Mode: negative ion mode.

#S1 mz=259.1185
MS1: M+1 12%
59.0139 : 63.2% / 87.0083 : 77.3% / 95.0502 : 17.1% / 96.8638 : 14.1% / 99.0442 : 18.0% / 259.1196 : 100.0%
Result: The ion is C12H19O6-. Eluted at 466 s. Collision energy 30.
Fragment ions: 59.0139: C2H3O2- | 87.0083: C3H3O3- loss of C9H16O3 | 95.0502: C6H7O- loss of C6H12O5 | 99.0442: C5H7O2- loss of C7H12O4 | 259.1196: C12H19O6- (precursor)
Candidates for C12H20O6 [M-H]-, with the chance of each: 8-[(2S,4S)-2,4-dihydroxy-3-oxooxolan-2-yl]octanoic acid, O=C(O)CCCCCCCC1(O)OCC(O)C1=O: 0.09 | 6-prop-2-enoxy-6-prop-2-enylcyclohexane-1,2,3,4,5-pentol, C=CCOC1(CC=C)C(O)C(O)C(O)C(O)C1O: 0.04 | other: 0.87

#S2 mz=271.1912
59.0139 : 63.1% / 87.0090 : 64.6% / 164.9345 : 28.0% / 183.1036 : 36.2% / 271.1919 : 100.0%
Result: The ion is C15H27O4-. Eluted at 461 s. Collision energy 30.
Fragment ions: 59.0139: C2H3O2- | 87.0090: C3H3O3- loss of C12H24O | 183.1036: C10H15O3- loss of C5H12O | 271.1919: C15H27O4- (precursor)

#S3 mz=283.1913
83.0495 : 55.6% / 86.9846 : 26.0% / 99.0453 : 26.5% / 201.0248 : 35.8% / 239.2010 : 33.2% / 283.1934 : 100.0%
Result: The ion is C16H27O4-. Eluted at 465 s. Collision energy 30.
Fragment ions: 83.0495: C5H7O- | 99.0453: C5H7O2- loss of C11H20O2 | 239.2010: C15H27O2- loss of CO2 | 283.1934: C16H27O4- (precursor)
Candidates for C16H28O4 [M-H]-, with the chance of each: 4,4-dimethyl-2-nonyl-5-oxooxolane-3-carboxylic acid, CCCCCCCCCC1OC(=O)C(C)(C)C1C(=O)O: 0.09 | 10-Hexyl-11,12-dioxatricyclo[7.2.1.01,6]dodecane-2,3-diol, CCCCCCC1OC23OC1CCC2CCC(O)C3O: 0.03 | other: 0.88

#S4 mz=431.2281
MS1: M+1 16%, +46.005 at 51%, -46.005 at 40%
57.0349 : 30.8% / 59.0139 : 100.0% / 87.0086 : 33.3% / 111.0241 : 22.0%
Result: The ion is C21H35O9-. Eluted at 463 s. Collision energy 30.
Fragment ions: 57.0349: C3H5O- | 59.0139: C2H3O2- | 87.0086: C3H3O3-

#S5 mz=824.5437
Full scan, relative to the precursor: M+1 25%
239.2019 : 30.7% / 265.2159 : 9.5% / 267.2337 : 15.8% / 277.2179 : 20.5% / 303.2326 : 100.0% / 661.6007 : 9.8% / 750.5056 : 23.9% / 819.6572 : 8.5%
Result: phosphatidylcholine; PC 15:1_20:4; C43H76NO8P; [M+CH3COO]-. Eluted at 464 s. Collision energy 30.
Fragment ions: 239.2019: C15H27O2- | 267.2337: C17H31O2- | 277.2179: C18H29O2- | 303.2326: C20H31O2-

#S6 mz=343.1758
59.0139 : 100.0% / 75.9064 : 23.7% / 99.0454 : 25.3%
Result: The ion is C17H27O7-. Eluted at 465 s. Collision energy 30.
Fragment ions: 59.0139: C2H3O2- | 99.0454: C5H7O2-

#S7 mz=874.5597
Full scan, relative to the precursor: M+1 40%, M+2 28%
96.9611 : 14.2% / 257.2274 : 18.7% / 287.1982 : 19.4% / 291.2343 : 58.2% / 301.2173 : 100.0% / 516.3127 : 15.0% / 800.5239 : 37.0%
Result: [M+CH3COO]- of PC 19:3_20:5, C47H78NO8P (rule-based lipid annotation). Eluted at 463 s. Collision energy 30.
Fragment ions: 257.2274: C19H29- | 301.2173: C20H29O2- | 800.5239: C46H75NO8P- loss of C3H6O2

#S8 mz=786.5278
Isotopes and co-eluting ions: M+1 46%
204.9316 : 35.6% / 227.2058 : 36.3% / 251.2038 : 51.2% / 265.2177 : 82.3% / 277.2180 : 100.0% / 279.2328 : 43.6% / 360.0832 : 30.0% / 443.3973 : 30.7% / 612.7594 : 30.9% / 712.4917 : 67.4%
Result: Ion C42H77NO10P-, likely [M+CH3COO]- of C40H74NO8P; structure open. Class: Glycerophospholipids. Eluted at 461 s. Collision energy 30.
Fragment ions: 265.2177: C17H29O2- | 277.2180: C18H29O2- | 279.2328: C18H31O2- | 712.4917: C39H71NO8P- loss of C3H6O2

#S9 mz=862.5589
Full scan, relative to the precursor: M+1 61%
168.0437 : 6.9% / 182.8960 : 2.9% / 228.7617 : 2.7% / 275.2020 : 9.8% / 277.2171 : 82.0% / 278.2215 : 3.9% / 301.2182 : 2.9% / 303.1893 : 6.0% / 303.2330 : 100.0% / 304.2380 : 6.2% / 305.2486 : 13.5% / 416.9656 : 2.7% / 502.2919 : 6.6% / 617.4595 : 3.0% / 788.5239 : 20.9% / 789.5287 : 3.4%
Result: phosphatidylcholine; PC 18:3_20:4; C46H78NO8P; [M+CH3COO]-. Eluted at 465 s. Collision energy 30.
Fragment ions: 168.0437: C4H11NO4P- | 275.2020: C18H27O2- | 277.2171: C18H29O2- | 303.2330: C20H31O2- | 305.2486: C20H33O2- | 788.5239: C45H75NO8P- loss of C3H6O2

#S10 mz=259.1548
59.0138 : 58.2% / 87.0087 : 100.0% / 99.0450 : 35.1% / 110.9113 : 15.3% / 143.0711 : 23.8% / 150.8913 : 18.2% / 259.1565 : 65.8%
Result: The ion is C13H23O5-. Eluted at 462 s. Collision energy 30.
Fragment ions: 59.0138: C2H3O2- | 87.0087: C3H3O3- loss of C10H20O2 | 99.0450: C5H7O2- loss of C8H16O3 | 143.0711: C7H11O3- loss of C6H12O2 | 259.1565: C13H23O5- (precursor)

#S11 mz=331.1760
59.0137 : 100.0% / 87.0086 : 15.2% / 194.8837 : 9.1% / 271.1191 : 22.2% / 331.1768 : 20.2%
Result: The ion is C16H27O7-. Eluted at 462 s. Collision energy 30.
Fragment ions: 59.0137: C2H3O2- | 87.0086: C3H3O3- | 271.1191: C13H19O6- loss of C3H8O | 331.1768: C16H27O7- (precursor)

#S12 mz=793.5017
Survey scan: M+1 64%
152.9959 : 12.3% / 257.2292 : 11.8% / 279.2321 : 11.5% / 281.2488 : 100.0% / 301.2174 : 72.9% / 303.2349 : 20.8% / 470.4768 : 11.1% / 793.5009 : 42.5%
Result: PG 18:1_20:5, C44H75O10P, [M-H]-; phosphatidylglycerol (or its isomer BMP) by its class-specific fragments. Eluted at 462 s. Collision energy 30.
Fragment ions: 152.9959: C3H6O5P- | 279.2321: C18H31O2- | 281.2488: C18H33O2- | 301.2174: C20H29O2- | 793.5009: C44H74O10P- (precursor)

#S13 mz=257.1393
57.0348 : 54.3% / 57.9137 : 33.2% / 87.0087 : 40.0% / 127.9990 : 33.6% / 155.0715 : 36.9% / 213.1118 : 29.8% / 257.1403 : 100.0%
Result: The ion is C13H21O5-. Eluted at 466 s. Collision energy 30.
Fragment ions: 57.0348: C3H5O- | 87.0087: C3H3O3- loss of C10H18O2 | 155.0715: C8H11O3- loss of C5H10O2 | 257.1403: C13H21O5- (precursor)

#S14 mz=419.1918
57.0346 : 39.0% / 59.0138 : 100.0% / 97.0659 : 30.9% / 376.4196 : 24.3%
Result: The ion is C19H31O10-. Eluted at 461 s. Collision energy 30.
Fragment ions: 57.0346: C3H5O- | 59.0138: C2H3O2- | 97.0659: C6H9O-

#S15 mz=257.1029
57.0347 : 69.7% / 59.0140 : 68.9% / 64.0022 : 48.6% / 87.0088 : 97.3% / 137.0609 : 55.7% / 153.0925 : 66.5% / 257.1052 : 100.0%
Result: The ion is C12H17O6-. Eluted at 465 s. Collision energy 30.
Fragment ions: 57.0347: C3H5O- | 59.0140: C2H3O2- loss of C10H14O4 | 87.0088: C3H3O3- loss of C9H14O3 | 137.0609: C8H9O2- loss of C4H8O4 | 153.0925: C9H13O2- loss of C3H4O4 | 257.1052: C12H17O6- (precursor)

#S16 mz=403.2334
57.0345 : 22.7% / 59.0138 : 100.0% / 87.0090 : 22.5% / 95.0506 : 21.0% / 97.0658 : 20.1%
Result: The ion is C20H35O8-. Eluted at 462 s. Collision energy 30.
Fragment ions: 57.0345: C3H5O- | 59.0138: C2H3O2- | 87.0090: C3H3O3- | 95.0506: C6H7O- | 97.0658: C6H9O-

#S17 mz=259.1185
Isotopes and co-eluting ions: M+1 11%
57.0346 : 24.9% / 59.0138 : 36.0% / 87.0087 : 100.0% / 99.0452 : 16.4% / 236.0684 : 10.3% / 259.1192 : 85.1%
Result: The ion is C12H19O6-. Eluted at 460 s. Collision energy 30.
Fragment ions: 57.0346: C3H5O- | 59.0138: C2H3O2- | 87.0087: C3H3O3- loss of C9H16O3 | 99.0452: C5H7O2- loss of C7H12O4 | 259.1192: C12H19O6- (precursor)

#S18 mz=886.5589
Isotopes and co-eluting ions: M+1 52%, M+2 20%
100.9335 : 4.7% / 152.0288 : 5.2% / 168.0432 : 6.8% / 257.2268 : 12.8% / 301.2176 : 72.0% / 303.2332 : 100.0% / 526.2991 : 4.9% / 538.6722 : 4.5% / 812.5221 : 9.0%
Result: PC 20:4_20:5, C48H78NO8P, [M+CH3COO]-; phosphatidylcholine by its class-specific fragments. Eluted at 468 s. Collision energy 30.
Fragment ions: 168.0432: C4H11NO4P- | 257.2268: C19H29- | 301.2176: C20H29O2- | 303.2332: C20H31O2- | 812.5221: C47H75NO8P- loss of C3H6O2

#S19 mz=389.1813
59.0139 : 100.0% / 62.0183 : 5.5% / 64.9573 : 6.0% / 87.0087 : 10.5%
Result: The ion is C18H29O9-. Eluted at 460 s. Collision energy 30.
Fragment ions: 59.0139: C2H3O2- | 87.0087: C3H3O3-

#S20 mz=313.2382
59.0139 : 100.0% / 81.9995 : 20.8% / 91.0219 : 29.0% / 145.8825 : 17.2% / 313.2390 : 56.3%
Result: The ion is C18H33O4-. Eluted at 465 s. Collision energy 30.
Fragment ions: 59.0139: C2H3O2- | 313.2390: C18H33O4- (precursor)

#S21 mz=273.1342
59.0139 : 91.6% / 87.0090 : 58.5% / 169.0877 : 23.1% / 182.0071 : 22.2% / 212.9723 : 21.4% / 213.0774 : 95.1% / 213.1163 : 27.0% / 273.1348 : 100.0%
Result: The ion is C13H21O6-. Eluted at 468 s. Collision energy 30.
Fragment ions: 59.0139: C2H3O2- | 87.0090: C3H3O3- loss of C10H18O3 | 169.0877: C9H13O3- loss of C4H8O3 | 213.0774: C10H13O5- loss of C3H8O | 273.1348: C13H21O6- (precursor)

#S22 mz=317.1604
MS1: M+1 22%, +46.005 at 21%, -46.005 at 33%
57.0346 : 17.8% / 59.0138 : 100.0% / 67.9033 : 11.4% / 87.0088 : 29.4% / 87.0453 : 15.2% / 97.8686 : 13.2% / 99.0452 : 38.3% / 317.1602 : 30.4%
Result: The ion is C15H25O7-. Eluted at 460 s. Collision energy 30.
Fragment ions: 57.0346: C3H5O- | 59.0138: C2H3O2- | 87.0088: C3H3O3- | 87.0453: C4H7O2- | 99.0452: C5H7O2- | 317.1602: C15H25O7- (precursor)

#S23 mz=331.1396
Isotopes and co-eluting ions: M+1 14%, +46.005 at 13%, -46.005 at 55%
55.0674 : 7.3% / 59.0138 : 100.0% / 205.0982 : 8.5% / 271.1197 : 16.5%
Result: The ion is C15H23O8-. Eluted at 463 s. Collision energy 30.
Fragment ions: 59.0138: C2H3O2-

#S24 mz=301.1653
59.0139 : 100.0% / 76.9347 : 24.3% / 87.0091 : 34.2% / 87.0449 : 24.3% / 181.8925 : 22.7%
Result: The ion is C15H25O6-. Eluted at 464 s. Collision energy 30.
Fragment ions: 59.0139: C2H3O2- | 87.0091: C3H3O3- | 87.0449: C4H7O2-

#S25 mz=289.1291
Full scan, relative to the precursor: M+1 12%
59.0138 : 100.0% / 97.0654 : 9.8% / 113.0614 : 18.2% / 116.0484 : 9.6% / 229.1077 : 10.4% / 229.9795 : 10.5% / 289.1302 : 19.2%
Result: The ion is C13H21O7-. Eluted at 466 s. Collision energy 30.
Fragment ions: 59.0138: C2H3O2- | 97.0654: C6H9O- loss of C7H12O6 | 113.0614: C6H9O2- loss of C7H12O5 | 229.1077: C11H17O5- loss of C2H4O2 | 289.1302: C13H21O7- (precursor)

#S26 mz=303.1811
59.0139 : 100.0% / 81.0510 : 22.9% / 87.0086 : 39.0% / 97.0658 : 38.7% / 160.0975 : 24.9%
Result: The ion is C15H27O6-. Eluted at 467 s. Collision energy 30.
Fragment ions: 59.0139: C2H3O2- | 87.0086: C3H3O3- | 97.0658: C6H9O-

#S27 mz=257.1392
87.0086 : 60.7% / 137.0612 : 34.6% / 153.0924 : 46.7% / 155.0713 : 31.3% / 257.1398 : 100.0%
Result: The ion is C13H21O5-. Eluted at 460 s. Collision energy 30.
Fragment ions: 87.0086: C3H3O3- loss of C10H18O2 | 137.0612: C8H9O2- loss of C5H12O3 | 153.0924: C9H13O2- loss of C4H8O3 | 155.0713: C8H11O3- loss of C5H10O2 | 257.1398: C13H21O5- (precursor)

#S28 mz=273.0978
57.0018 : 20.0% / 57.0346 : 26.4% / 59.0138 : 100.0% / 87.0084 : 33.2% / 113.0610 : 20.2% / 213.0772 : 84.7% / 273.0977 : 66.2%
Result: The ion is C12H17O7-. Eluted at 463 s. Collision energy 30.
Fragment ions: 57.0346: C3H5O- | 59.0138: C2H3O2- | 87.0084: C3H3O3- loss of C9H14O4 | 113.0610: C6H9O2- loss of C6H8O5 | 213.0772: C10H13O5- loss of C2H4O2 | 273.0977: C12H17O7- (precursor)

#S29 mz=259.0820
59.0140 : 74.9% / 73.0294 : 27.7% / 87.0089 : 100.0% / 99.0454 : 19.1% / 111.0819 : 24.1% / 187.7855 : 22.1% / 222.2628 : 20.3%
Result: The ion is C11H15O7-. Eluted at 464 s. Collision energy 30.
Fragment ions: 59.0140: C2H3O2- | 73.0294: C3H5O2- loss of C8H10O5 | 87.0089: C3H3O3- loss of C8H12O4 | 99.0454: C5H7O2- loss of C6H8O5 | 111.0819: C7H11O- loss of C4H4O6

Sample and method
Source: Caenorhabditis elegans
Instrument: Thermo Orbitrap ID-X Tribrid
Run details: method: negative mode lipidomics, C18; genotype: osm-8(dr170) mutant; time: day 1 adult; material: whole worms (day 1 adults); medium: NGM plates with OP50, 51 mM NaCl; sample source: C.Elegans tissue
Data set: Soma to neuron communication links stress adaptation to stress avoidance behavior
